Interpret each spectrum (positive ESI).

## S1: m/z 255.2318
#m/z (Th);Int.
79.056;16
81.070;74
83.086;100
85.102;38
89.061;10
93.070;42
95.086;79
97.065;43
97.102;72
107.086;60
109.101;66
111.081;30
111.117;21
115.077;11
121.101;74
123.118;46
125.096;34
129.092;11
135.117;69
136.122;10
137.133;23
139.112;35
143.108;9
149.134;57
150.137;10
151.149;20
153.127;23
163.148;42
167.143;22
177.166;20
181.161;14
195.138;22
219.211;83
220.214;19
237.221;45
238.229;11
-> Composition C16H31O2+; not identified further. RT 311 s.
Peaks: 81.070 C6H9+; 83.086 C6H11+; 85.102 C6H13+; 93.070 C7H9+; 95.086 C7H11+; 97.065 C6H9O+; 97.102 C7H13+; 107.086 C8H11+; 109.101 C8H13+; 111.081 C7H11O+; 111.117 C8H15+; 121.101 C9H13+; 125.096 C8H13O+; 135.117 C10H15+; 137.133 C10H17+; 139.112 C9H15O+; 143.108 C8H15O2+; 151.149 C11H19+; 153.127 C10H17O+; 167.143 C11H19O+; 219.211 C16H27+; 237.221 C16H29O+

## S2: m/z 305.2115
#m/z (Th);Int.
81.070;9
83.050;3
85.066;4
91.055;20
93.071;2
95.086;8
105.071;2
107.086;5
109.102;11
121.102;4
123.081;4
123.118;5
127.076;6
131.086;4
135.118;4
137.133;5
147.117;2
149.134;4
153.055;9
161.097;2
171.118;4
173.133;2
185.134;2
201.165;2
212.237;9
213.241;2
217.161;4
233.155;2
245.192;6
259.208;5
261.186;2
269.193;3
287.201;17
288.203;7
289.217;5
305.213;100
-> Composition C19H29O3+; not identified further. RT 311 s.
Peaks: 81.070 C6H9+; 83.050 C5H7O+; 85.066 C5H9O+; 91.055 C7H7+; 93.071 C7H9+; 95.086 C7H11+; 105.071 C8H9+; 107.086 C8H11+; 109.102 C8H13+; 121.102 C9H13+; 123.081 C8H11O+; 127.076 C7H11O2+; 131.086 C10H11+; 135.118 C10H15+; 137.133 C10H17+; 147.117 C11H15+; 149.134 C11H17+; 153.055 C8H9O3+; 161.097 C11H13O+; 171.118 C13H15+; 173.133 C13H17+; 185.134 C14H17+; 201.165 C15H21+; 261.186 C17H25O2+; 287.201 C19H27O2+; 305.213 C19H29O3+ precursor

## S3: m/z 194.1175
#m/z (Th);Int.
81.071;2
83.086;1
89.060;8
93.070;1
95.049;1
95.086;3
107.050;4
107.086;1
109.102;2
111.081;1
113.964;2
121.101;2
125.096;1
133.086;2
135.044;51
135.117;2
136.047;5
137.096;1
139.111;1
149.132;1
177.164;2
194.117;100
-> Composition C11H16NO2+; not identified further. RT 313 s.
Peaks: 95.086 C7H11+; 107.050 C7H7O+; 109.102 C8H13+; 135.044 C8H7O2+; 194.117 C11H16NO2+ precursor

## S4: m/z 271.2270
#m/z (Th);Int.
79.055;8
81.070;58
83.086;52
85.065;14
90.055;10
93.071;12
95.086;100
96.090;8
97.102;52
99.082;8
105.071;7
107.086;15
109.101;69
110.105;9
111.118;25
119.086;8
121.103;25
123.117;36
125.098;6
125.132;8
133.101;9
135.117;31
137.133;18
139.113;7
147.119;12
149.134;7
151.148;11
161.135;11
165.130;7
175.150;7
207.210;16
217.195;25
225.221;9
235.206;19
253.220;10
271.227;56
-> Likely formula C16H30O3 ([M+H]+, ion C16H31O3+). RT 314 s.
Peaks: 79.055 C6H7+; 81.070 C6H9+; 83.086 C6H11+; 85.065 C5H9O+; 95.086 C7H11+; 97.102 C7H13+; 107.086 C8H11+; 109.101 C8H13+; 119.086 C9H11+; 125.132 C9H17+; 133.101 C10H13+; 135.117 C10H15+; 137.133 C10H17+; 151.148 C11H19+; 207.210 C15H27+; 217.195 C16H25+; 225.221 C15H29O+; 235.206 C16H27O+; 271.227 C16H31O3+ precursor

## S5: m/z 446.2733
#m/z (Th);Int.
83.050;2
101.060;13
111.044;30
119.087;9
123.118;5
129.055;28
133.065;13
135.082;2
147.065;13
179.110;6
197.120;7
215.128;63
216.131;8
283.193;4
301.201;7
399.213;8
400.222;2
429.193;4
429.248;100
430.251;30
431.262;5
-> Composition C22H40NO8+; not identified further. RT 316 s.
Peaks: 101.060 C5H9O2+; 111.044 C6H7O2+; 129.055 C6H9O3+; 133.065 C9H9O+; 147.065 C6H11O4+; 215.128 C11H19O4+; 301.201 C16H29O5+; 429.248 C22H37O8+

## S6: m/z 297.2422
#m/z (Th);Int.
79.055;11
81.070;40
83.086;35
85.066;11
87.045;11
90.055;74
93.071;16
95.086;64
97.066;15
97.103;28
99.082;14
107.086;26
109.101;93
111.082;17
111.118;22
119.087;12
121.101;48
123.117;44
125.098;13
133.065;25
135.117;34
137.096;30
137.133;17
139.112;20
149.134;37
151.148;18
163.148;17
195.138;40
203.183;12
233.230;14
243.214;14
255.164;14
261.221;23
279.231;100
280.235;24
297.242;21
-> Composition C18H33O3+; not identified further. RT 316 s.
Peaks: 81.070 C6H9+; 83.086 C6H11+; 95.086 C7H11+; 107.086 C8H11+; 109.101 C8H13+; 121.101 C9H13+; 133.065 C9H9O+; 135.117 C10H15+; 137.096 C9H13O+; 137.133 C10H17+; 139.112 C9H15O+; 151.148 C11H19+; 163.148 C12H19+; 195.138 C12H19O2+; 261.221 C18H29O+; 279.231 C18H31O2+; 297.242 C18H33O3+ precursor

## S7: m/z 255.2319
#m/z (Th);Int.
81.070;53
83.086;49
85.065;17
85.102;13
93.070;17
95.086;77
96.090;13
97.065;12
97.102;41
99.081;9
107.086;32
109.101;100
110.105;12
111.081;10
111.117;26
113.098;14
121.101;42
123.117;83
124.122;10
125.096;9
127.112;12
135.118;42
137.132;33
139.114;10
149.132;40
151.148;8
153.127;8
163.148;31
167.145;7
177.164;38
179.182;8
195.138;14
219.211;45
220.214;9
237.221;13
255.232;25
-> Composition C16H31O2+; not identified further. RT 317 s.
Peaks: 81.070 C6H9+; 83.086 C6H11+; 85.065 C5H9O+; 85.102 C6H13+; 93.070 C7H9+; 95.086 C7H11+; 97.065 C6H9O+; 97.102 C7H13+; 99.081 C6H11O+; 107.086 C8H11+; 109.101 C8H13+; 111.081 C7H11O+; 111.117 C8H15+; 121.101 C9H13+; 125.096 C8H13O+; 127.112 C8H15O+; 137.132 C10H17+; 151.148 C11H19+; 153.127 C10H17O+; 177.164 C13H21+; 219.211 C16H27+; 237.221 C16H29O+; 255.232 C16H31O2+ precursor

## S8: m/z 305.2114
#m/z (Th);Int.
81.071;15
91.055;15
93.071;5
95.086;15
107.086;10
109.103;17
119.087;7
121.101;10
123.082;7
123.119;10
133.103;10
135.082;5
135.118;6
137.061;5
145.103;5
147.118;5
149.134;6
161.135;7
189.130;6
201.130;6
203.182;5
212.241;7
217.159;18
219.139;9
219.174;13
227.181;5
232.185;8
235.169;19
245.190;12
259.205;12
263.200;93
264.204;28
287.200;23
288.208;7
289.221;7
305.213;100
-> Composition C19H29O3+; not identified further. RT 318 s.
Peaks: 91.055 C7H7+; 95.086 C7H11+; 107.086 C8H11+; 121.101 C9H13+; 147.118 C11H15+; 217.159 C15H21O+; 219.139 C14H19O2+; 219.174 C15H23O+; 235.169 C15H23O2+; 245.190 C17H25O+; 259.205 C18H27O+; 263.200 C17H27O2+; 287.200 C19H27O2+; 305.213 C19H29O3+ precursor
Chance of each structure for C19H28O3 [M+H]+: 11-Ketoandrosterone, CC12CC(=O)C3C(CCC4CC(O)CCC43C)C1CCC2=O (10%); CC1=CCCC2C1(C)CCC(C)C2(C)CC(C=O)=CC(=O)O (7%); other (83%)

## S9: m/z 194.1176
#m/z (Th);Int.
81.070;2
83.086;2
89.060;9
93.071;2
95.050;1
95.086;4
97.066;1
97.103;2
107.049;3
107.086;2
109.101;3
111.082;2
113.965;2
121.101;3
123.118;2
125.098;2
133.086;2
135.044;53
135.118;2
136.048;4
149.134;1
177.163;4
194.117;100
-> Composition C11H16NO2+; not identified further. RT 319 s.
Peaks: 81.070 C6H9+; 83.086 C6H11+; 95.086 C7H11+; 107.049 C7H7O+; 107.086 C8H11+; 109.101 C8H13+; 121.101 C9H13+; 135.044 C8H7O2+; 194.117 C11H16NO2+ precursor
Chance of each structure for C11H16NO2 [M]+: (4-carboxyphenyl)methyl-trimethylazanium, C[N+](C)(C)Cc1ccc(C(=O)O)cc1 (9%); C[N+](C)(C)CC(=O)c1ccc(O)cc1 (in silico) (5%); other (86%)

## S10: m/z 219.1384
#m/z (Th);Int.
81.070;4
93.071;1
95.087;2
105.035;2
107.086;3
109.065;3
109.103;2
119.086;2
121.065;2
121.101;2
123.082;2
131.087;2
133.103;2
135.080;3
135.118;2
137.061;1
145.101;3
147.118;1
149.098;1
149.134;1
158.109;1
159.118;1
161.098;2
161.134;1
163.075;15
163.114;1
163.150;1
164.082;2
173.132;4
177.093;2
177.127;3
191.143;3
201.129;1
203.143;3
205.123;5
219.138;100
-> Composition C14H19O2+; not identified further. RT 323 s.
Peaks: 81.070 C6H9+; 93.071 C7H9+; 107.086 C8H11+; 109.065 C7H9O+; 119.086 C9H11+; 121.065 C8H9O+; 121.101 C9H13+; 135.080 C9H11O+; 137.061 C8H9O2+; 145.101 C11H13+; 163.075 C10H11O2+; 173.132 C13H17+; 177.127 C12H17O+; 191.143 C13H19O+; 205.123 C13H17O2+; 219.138 C14H19O2+ precursor

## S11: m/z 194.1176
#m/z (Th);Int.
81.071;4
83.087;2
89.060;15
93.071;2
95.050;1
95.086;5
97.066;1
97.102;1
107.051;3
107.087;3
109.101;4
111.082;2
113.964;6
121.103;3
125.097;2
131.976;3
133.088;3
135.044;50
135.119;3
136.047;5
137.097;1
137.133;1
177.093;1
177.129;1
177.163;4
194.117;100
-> Composition C11H16NO2+; not identified further. RT 325 s.
Peaks: 95.086 C7H11+; 109.101 C8H13+; 135.044 C8H7O2+; 194.117 C11H16NO2+ precursor

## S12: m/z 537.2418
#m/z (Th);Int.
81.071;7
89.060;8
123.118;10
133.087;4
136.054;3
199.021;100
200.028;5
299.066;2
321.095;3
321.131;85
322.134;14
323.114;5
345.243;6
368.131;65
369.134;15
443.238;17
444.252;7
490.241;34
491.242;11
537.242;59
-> Unknown. RT 326 s.

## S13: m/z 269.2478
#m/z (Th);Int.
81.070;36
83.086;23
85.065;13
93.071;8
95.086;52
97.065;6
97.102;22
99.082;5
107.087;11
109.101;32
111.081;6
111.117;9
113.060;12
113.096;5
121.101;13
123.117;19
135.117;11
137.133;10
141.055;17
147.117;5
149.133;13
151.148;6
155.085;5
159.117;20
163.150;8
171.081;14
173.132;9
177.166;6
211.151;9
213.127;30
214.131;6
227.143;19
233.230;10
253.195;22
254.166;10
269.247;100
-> Composition C17H33O2+; not identified further. RT 332 s.
Peaks: 81.070 C6H9+; 83.086 C6H11+; 85.065 C5H9O+; 95.086 C7H11+; 97.065 C6H9O+; 97.102 C7H13+; 109.101 C8H13+; 111.081 C7H11O+; 111.117 C8H15+; 113.060 C6H9O2+; 113.096 C7H13O+; 121.101 C9H13+; 135.117 C10H15+; 137.133 C10H17+; 147.117 C11H15+; 151.148 C11H19+; 269.247 C17H33O2+ precursor

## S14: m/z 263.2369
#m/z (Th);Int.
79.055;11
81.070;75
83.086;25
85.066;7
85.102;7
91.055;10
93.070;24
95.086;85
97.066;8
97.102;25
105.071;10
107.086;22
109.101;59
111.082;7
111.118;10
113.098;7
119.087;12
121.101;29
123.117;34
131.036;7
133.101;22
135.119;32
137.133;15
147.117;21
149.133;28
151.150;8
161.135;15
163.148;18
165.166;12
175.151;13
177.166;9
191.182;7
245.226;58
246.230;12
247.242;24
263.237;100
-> Composition C18H31O+; not identified further. RT 332 s.
Peaks: 81.070 C6H9+; 83.086 C6H11+; 91.055 C7H7+; 93.070 C7H9+; 95.086 C7H11+; 97.102 C7H13+; 107.086 C8H11+; 109.101 C8H13+; 121.101 C9H13+; 133.101 C10H13+; 137.133 C10H17+; 147.117 C11H15+; 149.133 C11H17+; 163.148 C12H19+; 245.226 C18H29+; 263.237 C18H31O+ precursor

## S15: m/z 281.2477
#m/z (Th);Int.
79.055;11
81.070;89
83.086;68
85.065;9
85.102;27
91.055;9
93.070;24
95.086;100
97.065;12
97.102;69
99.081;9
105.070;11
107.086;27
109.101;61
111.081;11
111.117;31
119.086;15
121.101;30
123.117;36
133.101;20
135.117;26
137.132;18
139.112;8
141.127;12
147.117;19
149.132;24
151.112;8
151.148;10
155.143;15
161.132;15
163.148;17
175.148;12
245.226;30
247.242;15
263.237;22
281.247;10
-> Composition C18H33O2+; not identified further. RT 333 s.
Peaks: 79.055 C6H7+; 81.070 C6H9+; 83.086 C6H11+; 85.065 C5H9O+; 85.102 C6H13+; 91.055 C7H7+; 93.070 C7H9+; 95.086 C7H11+; 97.065 C6H9O+; 97.102 C7H13+; 99.081 C6H11O+; 105.070 C8H9+; 107.086 C8H11+; 109.101 C8H13+; 111.081 C7H11O+; 111.117 C8H15+; 119.086 C9H11+; 121.101 C9H13+; 133.101 C10H13+; 135.117 C10H15+; 137.132 C10H17+; 139.112 C9H15O+; 141.127 C9H17O+; 147.117 C11H15+; 149.132 C11H17+; 151.112 C10H15O+; 151.148 C11H19+; 155.143 C10H19O+; 163.148 C12H19+; 245.226 C18H29+; 263.237 C18H31O+; 281.247 C18H33O2+ precursor

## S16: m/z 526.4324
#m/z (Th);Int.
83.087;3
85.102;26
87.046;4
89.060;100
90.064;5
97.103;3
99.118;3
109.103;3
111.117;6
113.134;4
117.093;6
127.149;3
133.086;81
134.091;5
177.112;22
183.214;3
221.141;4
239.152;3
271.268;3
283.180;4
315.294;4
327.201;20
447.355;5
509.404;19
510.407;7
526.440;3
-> Likely formula C27H56O8 ([M+NH4]+, ion C27H60NO8+). RT 334 s.
Peaks: 85.102 C6H13+; 111.117 C8H15+; 327.201 C14H31O8+; 509.404 C27H57O8+
Chance of each structure for C27H56O8 [M+NH4]+: CCCCCCCCCCCCCOCCOCCOCCOCCOCCOCCOCCO (19%); CCCCCCCCCCCC(C)OCCOCCOCCOCCOCCOCCOCCO (in silico) (10%); other (71%)

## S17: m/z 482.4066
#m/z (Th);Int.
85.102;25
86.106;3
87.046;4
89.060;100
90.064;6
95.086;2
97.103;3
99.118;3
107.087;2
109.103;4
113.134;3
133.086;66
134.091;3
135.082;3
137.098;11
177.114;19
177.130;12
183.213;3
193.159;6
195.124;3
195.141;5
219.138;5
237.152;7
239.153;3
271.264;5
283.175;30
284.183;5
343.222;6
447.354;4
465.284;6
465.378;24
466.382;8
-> Likely formula C25H52O7 ([M+NH4]+, ion C25H56NO7+). RT 334 s.
Peaks: 85.102 C6H13+; 193.159 C13H21O+; 219.138 C14H19O2+; 283.175 C12H27O7+; 465.378 C25H53O7+
Chance of each structure for C25H52O7 [M+NH4]+: CCCCCCCCCCCCCOCCOCCOCCOCCOCCOCCO (30%); CC(C)CCCCCCCCCCOCCOCCOCCOCCOCCOCCO (9%); other (61%)

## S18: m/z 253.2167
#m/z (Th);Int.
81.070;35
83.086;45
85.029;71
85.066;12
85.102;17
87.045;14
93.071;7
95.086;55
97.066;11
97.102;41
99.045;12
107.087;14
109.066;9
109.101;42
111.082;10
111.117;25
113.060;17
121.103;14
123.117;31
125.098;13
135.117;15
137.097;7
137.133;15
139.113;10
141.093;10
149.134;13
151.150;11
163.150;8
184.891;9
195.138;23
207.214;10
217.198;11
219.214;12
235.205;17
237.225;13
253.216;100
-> Composition C16H29O2+; not identified further. RT 337 s.
Peaks: 81.070 C6H9+; 83.086 C6H11+; 85.029 C4H5O2+; 85.102 C6H13+; 93.071 C7H9+; 95.086 C7H11+; 97.102 C7H13+; 109.101 C8H13+; 111.117 C8H15+; 113.060 C6H9O2+; 135.117 C10H15+; 137.097 C9H13O+; 137.133 C10H17+; 195.138 C12H19O2+; 235.205 C16H27O+; 253.216 C16H29O2+ precursor

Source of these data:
Listed for the study as a whole: Homo sapiens, environmental samples
MS platform: Orbitrap (Q-Exactive)
Study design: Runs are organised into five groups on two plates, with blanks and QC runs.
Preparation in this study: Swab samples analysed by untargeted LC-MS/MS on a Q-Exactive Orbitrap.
Sample: material: swab
